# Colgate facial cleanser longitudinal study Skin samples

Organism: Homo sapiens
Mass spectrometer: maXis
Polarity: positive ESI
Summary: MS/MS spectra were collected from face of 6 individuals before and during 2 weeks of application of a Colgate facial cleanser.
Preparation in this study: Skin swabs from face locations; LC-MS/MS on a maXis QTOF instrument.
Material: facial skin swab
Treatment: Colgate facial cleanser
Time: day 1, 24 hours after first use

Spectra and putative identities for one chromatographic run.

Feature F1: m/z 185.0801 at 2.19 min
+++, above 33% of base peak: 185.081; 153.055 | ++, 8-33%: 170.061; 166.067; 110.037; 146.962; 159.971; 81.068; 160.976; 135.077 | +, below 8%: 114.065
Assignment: C9H13O4+; most likely C9H12O4 as [M+H]+. No structure assigned.
Candidates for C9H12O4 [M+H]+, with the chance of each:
  ubiquinol-0, COc1c(O)cc(C)c(O)c1OC, p=0.26
  3,4,5-Trimethoxyphenol, COc1cc(O)cc(OC)c1OC, p=0.05
  2,4-dimethoxy-6-methylbenzene-1,3-diol, COc1cc(C)c(O)c(OC)c1O, p=0.04
  other, p=0.65
Peak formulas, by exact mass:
  153.055 = C8H9O3+ (CH4O lost)
  185.081 = C9H13O4+ (precursor)

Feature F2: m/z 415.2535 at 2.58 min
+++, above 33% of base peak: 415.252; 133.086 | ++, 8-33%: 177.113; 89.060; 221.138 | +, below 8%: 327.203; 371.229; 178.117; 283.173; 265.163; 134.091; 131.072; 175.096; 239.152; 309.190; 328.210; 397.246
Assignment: Nonaethylene glycol, C18H38O10, [M+H]+, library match (level 2). SMILES OCCOCCOCCOCCOCCOCCOCCOCCOCCO. Belongs to Organooxygen compounds.
Peak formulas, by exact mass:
  89.060 = C4H9O2+ (piece *CCOCCO)
  133.086 = C6H13O3+ (piece *CCOCCOCCO)
  175.096 = C8H15O4+
  177.113 = C8H17O4+ (piece *CCOCCOCCOCCO)
  221.138 = C10H21O5+ (piece *CCOCCOCCOCCOCCO)
  265.163 = C12H25O6+ (piece *CCOCCOCCOCCOCCOCCO)
  283.173 = C12H27O7+ (piece *OCCOCCOCCOCCOCCOCCO)
  309.190 = C14H29O7+ (piece *CCOCCOCCOCCOCCOCCOCCO)
  327.203 = C14H31O8+ (piece *OCCOCCOCCOCCOCCOCCOCCO)
  371.229 = C16H35O9+ (C2H4O lost)
  415.252 = C18H39O10+ (precursor)

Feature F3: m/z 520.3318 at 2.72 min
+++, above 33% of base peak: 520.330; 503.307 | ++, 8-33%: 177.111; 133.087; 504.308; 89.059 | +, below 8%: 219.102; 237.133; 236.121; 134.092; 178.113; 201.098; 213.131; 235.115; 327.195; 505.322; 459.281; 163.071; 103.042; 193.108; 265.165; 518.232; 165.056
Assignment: The ion is C22H50NO12+. Likely class: Organooxygen compounds.
Peak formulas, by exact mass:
  89.059 = C4H9O2+
  177.111 = C8H17O4+
  219.102 = C13H15O3+
  237.133 = C10H21O6+
  503.307 = C22H47O12+ (NH3 lost)
  520.330 = C22H50NO12+ (precursor)

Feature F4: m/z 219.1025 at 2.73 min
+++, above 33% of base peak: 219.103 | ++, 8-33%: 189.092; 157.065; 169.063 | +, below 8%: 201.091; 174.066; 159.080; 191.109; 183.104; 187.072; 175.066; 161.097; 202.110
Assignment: Tentative composition C13H15O3+.
Peak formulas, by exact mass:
  157.065 = C11H9O+ (C2H6O2 lost)
  159.080 = C11H11O+ (C2H4O2 lost)
  169.063 = C12H9O+ (CH6O2 lost)
  189.092 = C12H13O2+ (CH2O lost)
  201.091 = C13H13O2+ (H2O lost)
  219.103 = C13H15O3+ (precursor)

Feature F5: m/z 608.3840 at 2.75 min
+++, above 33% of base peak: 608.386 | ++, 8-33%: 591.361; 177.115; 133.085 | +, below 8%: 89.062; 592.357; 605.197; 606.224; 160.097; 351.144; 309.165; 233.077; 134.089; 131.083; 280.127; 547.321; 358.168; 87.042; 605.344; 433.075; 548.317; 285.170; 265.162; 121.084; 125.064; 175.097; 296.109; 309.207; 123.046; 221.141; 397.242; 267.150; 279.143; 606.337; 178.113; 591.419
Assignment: The ion is C26H58NO14+.
Peak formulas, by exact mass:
  133.085 = C6H13O3+
  160.097 = C7H14NO3+
  175.097 = C8H15O4+
  265.162 = C12H25O6+
  279.143 = C12H23O7+
  285.170 = C15H25O5+
  309.165 = C24H21+
  309.207 = C18H29O4+
  591.361 = C26H55O14+ (NH3 lost)
  592.357 = C25H54NO14+ (CH4 lost)
  608.386 = C26H58NO14+ (precursor)

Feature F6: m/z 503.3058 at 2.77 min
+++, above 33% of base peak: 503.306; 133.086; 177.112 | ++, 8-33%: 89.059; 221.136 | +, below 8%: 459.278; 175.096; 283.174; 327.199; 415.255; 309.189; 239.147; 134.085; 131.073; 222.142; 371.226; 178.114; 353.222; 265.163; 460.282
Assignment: Formula C22H46O12, ion [M+H]+. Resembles undecaethylene glycol (C(COCCOCCO)OCCOCCOCCOCCOCCOCCOCCOCCO) but not peak for peak; possibly an isomer. Compound class: Organic oxygen compounds > Organooxygen compounds. Possibly an in-source product of F3.
Peak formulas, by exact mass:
  89.059 = C4H9O2+
  133.086 = C6H13O3+
  175.096 = C8H15O4+
  177.112 = C8H17O4+
  239.147 = C10H23O6+
  265.163 = C12H25O6+
  283.174 = C12H27O7+
  327.199 = C14H31O8+ (C8H16O4 lost)
  503.306 = C22H47O12+ (precursor)

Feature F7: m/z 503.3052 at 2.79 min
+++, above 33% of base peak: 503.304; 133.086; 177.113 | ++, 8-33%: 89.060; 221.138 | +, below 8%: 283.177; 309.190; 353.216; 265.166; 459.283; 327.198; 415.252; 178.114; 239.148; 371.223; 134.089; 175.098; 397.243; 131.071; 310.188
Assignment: Tentative: undecaethylene glycol (C22H46O12, [M+H]+), OCCOCCOCCOCCOCCOCCOCCOCCOCCOCCOCCO, or a close isomer. Belongs to Organic oxygen compounds > Organooxygen compounds. Co-elutes with F3, which gives this ion as a fragment: possibly formed in the source.
Peak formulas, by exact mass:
  89.060 = C4H9O2+
  131.071 = C6H11O3+
  133.086 = C6H13O3+
  177.113 = C8H17O4+
  221.138 = C10H21O5+
  239.148 = C10H23O6+
  265.166 = C12H25O6+
  283.177 = C12H27O7+
  459.283 = C20H43O11+ (C2H4O lost)
  503.304 = C22H47O12+ (precursor)

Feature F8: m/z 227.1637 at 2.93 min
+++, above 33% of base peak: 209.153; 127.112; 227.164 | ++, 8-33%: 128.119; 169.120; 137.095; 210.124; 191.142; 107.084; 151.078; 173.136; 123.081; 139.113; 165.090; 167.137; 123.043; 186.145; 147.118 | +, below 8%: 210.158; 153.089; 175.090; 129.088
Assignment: The ion is C13H23O3+.
Peak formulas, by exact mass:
  107.084 = C8H11+ (C5H12O3 lost)
  123.043 = C7H7O2+ (C6H16O lost)
  123.081 = C8H11O+ (C5H12O2 lost)
  127.112 = C8H15O+ (C5H8O2 lost)
  137.095 = C9H13O+ (C4H10O2 lost)
  139.113 = C9H15O+ (C4H8O2 lost)
  165.090 = C10H13O2+ (C3H10O lost)
  191.142 = C13H19O+ (2 H2O lost)
  209.153 = C13H21O2+ (H2O lost)
  227.164 = C13H23O3+ (precursor)

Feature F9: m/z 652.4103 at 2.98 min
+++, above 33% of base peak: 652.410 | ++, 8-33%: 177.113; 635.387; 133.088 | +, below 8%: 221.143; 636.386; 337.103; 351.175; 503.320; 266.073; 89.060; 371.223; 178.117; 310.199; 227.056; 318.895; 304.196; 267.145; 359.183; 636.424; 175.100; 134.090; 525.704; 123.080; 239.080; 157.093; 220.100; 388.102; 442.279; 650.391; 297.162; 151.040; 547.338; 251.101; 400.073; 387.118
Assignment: The ion is C28H62NO15+.
Peak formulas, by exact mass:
  89.060 = C4H9O2+
  123.080 = C8H11O+
  151.040 = C8H7O3+
  177.113 = C8H17O4+
  227.056 = C10H11O6+
  267.145 = C11H23O7+
  297.162 = C23H21+
  310.199 = C17H28NO4+
  503.320 = C26H47O9+ (C2H15NO6 lost)
  635.387 = C28H59O15+ (NH3 lost)
  652.410 = C28H62NO15+ (precursor)

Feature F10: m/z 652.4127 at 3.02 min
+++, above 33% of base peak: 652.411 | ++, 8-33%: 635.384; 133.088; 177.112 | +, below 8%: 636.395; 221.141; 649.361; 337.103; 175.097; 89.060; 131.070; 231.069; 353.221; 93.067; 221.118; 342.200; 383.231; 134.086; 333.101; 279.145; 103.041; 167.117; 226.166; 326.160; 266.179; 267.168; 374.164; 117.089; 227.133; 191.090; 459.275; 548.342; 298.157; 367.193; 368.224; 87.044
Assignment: The ion is C28H62NO15+. Likely class: Organooxygen compounds.
Peak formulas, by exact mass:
  89.060 = C4H9O2+
  131.070 = C6H11O3+
  175.097 = C8H15O4+
  177.112 = C8H17O4+
  191.090 = C8H15O5+
  221.118 = C13H17O3+
  231.069 = C6H15O9+
  279.145 = C12H23O7+
  326.160 = C16H24NO6+
  333.101 = C10H21O12+
  459.275 = C20H43O11+ (C8H19NO4 lost)
  548.342 = C27H50NO10+ (CH12O5 lost)
  635.384 = C28H59O15+ (NH3 lost)
  652.411 = C28H62NO15+ (precursor)

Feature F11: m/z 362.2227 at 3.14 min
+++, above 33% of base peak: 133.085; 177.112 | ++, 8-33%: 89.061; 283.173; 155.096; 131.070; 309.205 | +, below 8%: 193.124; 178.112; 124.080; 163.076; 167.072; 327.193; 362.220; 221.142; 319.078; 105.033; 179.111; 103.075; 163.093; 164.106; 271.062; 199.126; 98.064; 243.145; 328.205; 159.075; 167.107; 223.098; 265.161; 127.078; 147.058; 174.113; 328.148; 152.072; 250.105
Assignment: Not annotated.

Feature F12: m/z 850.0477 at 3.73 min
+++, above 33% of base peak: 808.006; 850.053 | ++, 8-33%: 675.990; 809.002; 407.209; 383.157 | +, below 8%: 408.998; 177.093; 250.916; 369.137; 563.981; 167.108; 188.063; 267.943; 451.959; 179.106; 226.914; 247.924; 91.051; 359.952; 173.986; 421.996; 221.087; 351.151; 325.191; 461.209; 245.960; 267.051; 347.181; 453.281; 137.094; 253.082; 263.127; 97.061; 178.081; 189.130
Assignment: No annotation.

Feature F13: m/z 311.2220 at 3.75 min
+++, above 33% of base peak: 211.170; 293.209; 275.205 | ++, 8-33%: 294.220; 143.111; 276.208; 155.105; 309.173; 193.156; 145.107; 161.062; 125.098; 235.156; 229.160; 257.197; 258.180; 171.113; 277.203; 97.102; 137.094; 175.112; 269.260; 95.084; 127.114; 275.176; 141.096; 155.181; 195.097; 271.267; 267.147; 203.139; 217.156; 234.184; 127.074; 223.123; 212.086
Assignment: Not annotated.

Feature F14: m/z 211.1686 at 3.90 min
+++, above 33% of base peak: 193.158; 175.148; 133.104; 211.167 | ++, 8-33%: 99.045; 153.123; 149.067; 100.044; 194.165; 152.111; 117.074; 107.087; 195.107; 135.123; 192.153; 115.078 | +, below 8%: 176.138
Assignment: C13H23O2+; most likely C13H22O2 as [M+H]+. No structure assigned.
Candidates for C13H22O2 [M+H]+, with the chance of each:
  2,6,6,10-tetramethyl-1-oxaspiro[4.5]decan-9-one, CC1CCC2(O1)C(C)C(=O)CCC2(C)C, p=0.12
  2,6,6,10-tetramethyl-1-oxaspiro[4.5]dec-9-en-7-ol, CC1=CCC(O)C(C)(C)C12CCC(C)O2, p=0.05
  2,5,5,8a-tetramethyl-2,3,4,8-tetrahydrochromen-4a-ol, CC1CCC2(O)C(C)(C)C=CCC2(C)O1, p=0.05
  other, p=0.78
Peak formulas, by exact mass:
  99.045 = C5H7O2+ (C8H16 lost)
  175.148 = C13H19+ (2 H2O lost)
  193.158 = C13H21O+ (H2O lost)
  211.167 = C13H23O2+ (precursor)

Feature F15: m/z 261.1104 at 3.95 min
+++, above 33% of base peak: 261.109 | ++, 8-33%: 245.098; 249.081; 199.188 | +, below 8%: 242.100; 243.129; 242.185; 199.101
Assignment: No annotation.

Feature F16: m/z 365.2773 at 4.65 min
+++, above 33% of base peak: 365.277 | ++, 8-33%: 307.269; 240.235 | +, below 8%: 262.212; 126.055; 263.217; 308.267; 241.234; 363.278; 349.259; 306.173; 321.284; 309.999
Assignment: Lauramidopropyl betaine, CCCCCCCCCCCC(=O)NCCC[N+](C)(C)CC(=O)[O-] or a close isomer (C19H38N2O3, [M+Na]+). Likely class: Carboxylic acids and derivatives.
Candidates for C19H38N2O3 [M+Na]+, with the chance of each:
  Lauramidopropyl betaine, CCCCCCCCCCCC(=O)NCCC[N+](C)(C)CC(=O)[O-], p=0.90
  other, p=0.10
Peak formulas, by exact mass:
  126.055 = C6H8NO2+
  262.212 = C15H29NNaO+ (C4H9NO2 lost)
  307.269 = C17H36N2NaO+ (C2H2O2 lost)
  365.277 = C19H38N2NaO3+ (precursor)

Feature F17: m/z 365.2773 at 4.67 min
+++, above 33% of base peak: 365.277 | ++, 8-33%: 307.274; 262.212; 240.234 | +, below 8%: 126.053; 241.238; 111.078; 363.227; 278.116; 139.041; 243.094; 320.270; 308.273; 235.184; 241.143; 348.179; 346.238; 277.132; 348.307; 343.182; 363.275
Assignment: Lauramidopropyl betaine, CCCCCCCCCCCC(=O)NCCC[N+](C)(C)CC(=O)[O-] or a close isomer (C19H38N2O3, [M+Na]+). Likely class: Carboxylic acids and derivatives.
Candidates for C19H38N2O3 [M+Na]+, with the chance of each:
  Lauramidopropyl betaine, CCCCCCCCCCCC(=O)NCCC[N+](C)(C)CC(=O)[O-], p=0.92
  other, p=0.08
Peak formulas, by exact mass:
  111.078 = C5H12NaO+
  126.053 = C4H9NNaO2+
  240.234 = C15H30NO+ (C4H8NNaO2 lost)
  262.212 = C15H29NNaO+ (C4H9NO2 lost)
  307.274 = C19H35N2O+ (H3NaO2 lost)

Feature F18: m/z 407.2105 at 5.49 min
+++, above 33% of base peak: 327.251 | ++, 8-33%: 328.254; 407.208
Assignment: C17H36NaO7S+; most likely C17H36O7S as [M+Na]+. No structure assigned. Likely class: Organic sulfuric acids and derivatives.
Candidates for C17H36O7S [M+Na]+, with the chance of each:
  2-[2-(2-undecoxyethoxy)ethoxy]ethyl hydrogen sulfate, CCCCCCCCCCCOCCOCCOCCOS(=O)(=O)O, p=0.45
  other, p=0.55
Peak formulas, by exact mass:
  327.251 = C17H36NaO4+ (SO3 lost)
  407.208 = C17H36NaO7S+ (precursor)
